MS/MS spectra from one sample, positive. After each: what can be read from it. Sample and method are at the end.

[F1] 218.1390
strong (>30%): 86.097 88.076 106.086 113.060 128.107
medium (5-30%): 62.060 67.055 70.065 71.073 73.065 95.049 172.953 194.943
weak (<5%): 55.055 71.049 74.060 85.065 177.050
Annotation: Fragments: 128.107 C7H14NO+, 113.060 C6H9O2+, 106.086 C4H12NO2+, 88.076 C4H10NO+, 86.097 C5H12N+, 62.060 C2H8NO+. Composition C10H20NO4+; not identified further. Observed at 2.8 min.

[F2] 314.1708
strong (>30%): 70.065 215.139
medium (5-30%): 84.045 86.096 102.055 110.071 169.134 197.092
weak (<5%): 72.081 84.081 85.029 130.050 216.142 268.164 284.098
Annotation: Fragments: 215.139 C10H19N2O3+, 197.092 C9H13N2O3+, 110.071 C5H8N3+, 102.055 C4H8NO2+, 86.096 C5H12N+, 70.065 C4H8N+. C14H24N3O5+; most likely C14H23N3O5 as [M+H]+. No structure assigned. Observed at 2.8 min.

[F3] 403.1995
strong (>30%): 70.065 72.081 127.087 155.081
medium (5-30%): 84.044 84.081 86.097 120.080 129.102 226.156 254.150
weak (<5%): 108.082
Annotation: Peaks explained: 155.081 C7H11N2O2+, 127.087 C6H11N2O+, 72.081 C4H10N+, 70.065 C4H8N+. C17H31N4O5S+; most likely C17H30N4O5S as [M+H]+. No structure assigned. Likely class: Polypeptides. Observed at 2.9 min.
Possible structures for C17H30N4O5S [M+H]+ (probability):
- CSCCC(NC(=O)C(NC(=O)C1CCCN1C(=O)CN)C(C)C)C(=O)O (in silico), p=12%
- CSCCC(NC(=O)C(NC(=O)CNC(=O)C1CCCN1)C(C)C)C(=O)O (in silico), p=6%
- not listed, p=82%

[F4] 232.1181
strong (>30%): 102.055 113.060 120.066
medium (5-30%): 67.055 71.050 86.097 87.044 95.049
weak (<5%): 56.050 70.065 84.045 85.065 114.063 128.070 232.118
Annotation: Fragment formulas: 120.066 C4H10NO3+, 113.060 C6H9O2+, 102.055 C4H8NO2+, 87.044 C4H7O2+, 85.065 C5H9O+, 56.050 C3H6N+. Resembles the [M+H]+ spectrum of Thr-C5:0 (CCCCC(=O)NC(C(=O)O)C(C)O, m/z 204.1230); the precursor differs by +CO. That gives C10H17NO5 ([M+H]+). Treat the relationship as a lead only. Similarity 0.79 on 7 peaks. Observed at 3.0 min.

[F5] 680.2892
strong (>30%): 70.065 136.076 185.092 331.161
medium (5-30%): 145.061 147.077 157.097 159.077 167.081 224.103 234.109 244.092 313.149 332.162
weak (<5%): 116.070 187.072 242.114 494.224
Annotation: Main product ions: 234.109 C8H16N3O5+, 185.092 C8H13N2O3+, 157.097 C7H13N2O2+, 145.061 C5H9N2O3+, 136.076 C8H10NO+, 70.065 C4H8N+. C29H42N7O12+; most likely C29H41N7O12 as [M+H]+. No structure assigned. Observed at 3.1 min.

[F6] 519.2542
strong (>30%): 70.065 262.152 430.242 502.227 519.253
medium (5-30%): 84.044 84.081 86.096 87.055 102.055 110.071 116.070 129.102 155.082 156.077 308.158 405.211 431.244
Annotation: Fragment formulas: 502.227 C22H33N5NaO7+, 430.242 C20H33N5NaO4+, 70.065 C4H8N+. C22H36N6NaO7+; most likely C22H36N6O7 as [M+Na]+. No structure assigned. Observed at 3.2 min.

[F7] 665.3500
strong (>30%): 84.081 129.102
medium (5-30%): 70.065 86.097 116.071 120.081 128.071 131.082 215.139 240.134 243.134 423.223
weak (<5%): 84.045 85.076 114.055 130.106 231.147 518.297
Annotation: C31H49N6O10+; most likely C31H48N6O10 as [M+H]+. No structure assigned. Likely class: Carboxylic acids and derivatives. Observed at 3.2 min.
Possible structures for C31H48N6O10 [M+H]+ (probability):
- CCC(C)C(NC(=O)C(N)CCC(=O)O)C(=O)NC(CCC(=O)O)C(=O)NC(CCCCN)C(=O)NC(Cc1ccccc1)C(=O)O (in silico), p=21%
- not listed, p=79%

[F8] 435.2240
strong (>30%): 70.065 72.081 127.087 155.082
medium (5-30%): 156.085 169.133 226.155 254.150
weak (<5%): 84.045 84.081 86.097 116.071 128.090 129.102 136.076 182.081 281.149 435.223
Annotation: Fragments: 155.082 C7H11N2O2+, 127.087 C6H11N2O+. C21H31N4O6+; most likely C21H30N4O6 as [M+H]+. No structure assigned. Observed at 3.2 min.
Possible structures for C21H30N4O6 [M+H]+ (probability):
- CC(C)C(NC(=O)C1CCCN1C(=O)CN)C(=O)NC(Cc1ccc(O)cc1)C(=O)O (in silico), p=21%
- not listed, p=79%

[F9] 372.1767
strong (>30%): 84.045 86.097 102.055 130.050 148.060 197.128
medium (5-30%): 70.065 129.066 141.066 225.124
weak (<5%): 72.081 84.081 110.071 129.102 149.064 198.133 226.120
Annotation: Assigned ions: 197.128 C10H17N2O2+, 148.060 C5H10NO4+, 102.055 C4H8NO2+, 86.097 C5H12N+. C16H26N3O7+; most likely C16H25N3O7 as [M+H]+. No structure assigned. Observed at 3.3 min.
Possible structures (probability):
- CC(C)CC(NC(=O)C1CCC(=O)N1)C(=O)NC(CCC(=O)O)C(=O)O as [M+H]+ (in silico), p=15%
- Glu-Leu-Glu, CC(C)CC(NC(=O)C(N)CCC(=O)O)C(=O)NC(CCC(=O)O)C(=O)O as [M+H-H2O]+, p=10%
- not listed, p=75%

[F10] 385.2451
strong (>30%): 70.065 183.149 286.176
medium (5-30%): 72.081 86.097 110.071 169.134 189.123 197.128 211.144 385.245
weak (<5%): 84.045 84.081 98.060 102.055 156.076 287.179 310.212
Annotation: Fragment formulas: 286.176 C13H24N3O4+, 197.128 C10H17N2O2+, 183.149 C10H19N2O+, 169.134 C9H17N2O+, 72.081 C4H10N+, 70.065 C4H8N+. C18H33N4O5+; most likely C18H32N4O5 as [M+H]+. No structure assigned. Observed at 3.3 min.
Possible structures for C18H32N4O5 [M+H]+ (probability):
- CC(C)CC(NC(=O)C1CCCN1C(=O)C(N)C(C)C)C(=O)NCC(=O)O (in silico), p=14%
- CCC(C)C(NC(=O)C1CCCN1C(=O)C(N)C(C)C)C(=O)NCC(=O)O (in silico), p=5%
- not listed, p=81%

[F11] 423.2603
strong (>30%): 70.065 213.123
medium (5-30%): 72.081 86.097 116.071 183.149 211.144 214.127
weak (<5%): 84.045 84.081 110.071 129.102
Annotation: Assigned ions: 213.123 C10H17N2O3+, 183.149 C10H19N2O+, 116.071 C5H10NO2+, 86.097 C5H12N+, 72.081 C4H10N+, 70.065 C4H8N+. C21H35N4O5+; most likely C21H34N4O5 as [M+H]+. No structure assigned. Observed at 3.3 min.
Possible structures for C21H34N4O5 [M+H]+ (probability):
- CC(C)CC(NC(=O)C1CCCN1)C(=O)N1CCCC1C(=O)N1CCCC1C(=O)O (in silico), p=7%
- CCC(C)C(NC(=O)C1CCCN1)C(=O)N1CCCC1C(=O)N1CCCC1C(=O)O (in silico), p=6%
- not listed, p=87%

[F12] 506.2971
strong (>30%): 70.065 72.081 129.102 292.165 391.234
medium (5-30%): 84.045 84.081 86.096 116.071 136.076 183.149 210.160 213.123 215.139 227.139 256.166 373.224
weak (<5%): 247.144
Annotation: Assigned ions: 391.234 C20H31N4O4+, 292.165 C15H22N3O3+, 129.102 C6H13N2O+, 84.081 C5H10N+, 72.081 C4H10N+, 70.065 C4H8N+. C25H40N5O6+; most likely C25H39N5O6 as [M+H]+. No structure assigned. Observed at 3.4 min.
Possible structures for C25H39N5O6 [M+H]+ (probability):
- CC(C)C(NC(=O)C(CCCCN)NC(=O)C(N)Cc1ccc(O)cc1)C(=O)N1CCCC1C(=O)O (in silico), p=20%
- not listed, p=80%

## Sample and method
Organism or sample type: Escherichia coli
Acquired on: Q Exactive
Preparation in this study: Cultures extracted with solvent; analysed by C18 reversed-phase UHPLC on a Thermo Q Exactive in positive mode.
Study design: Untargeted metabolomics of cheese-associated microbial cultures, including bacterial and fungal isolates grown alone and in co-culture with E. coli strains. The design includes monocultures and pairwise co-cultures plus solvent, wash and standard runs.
Method: C18 RP-UHPLC positive, Q Exactive
Dataset: cheese cultures - Jan 2018
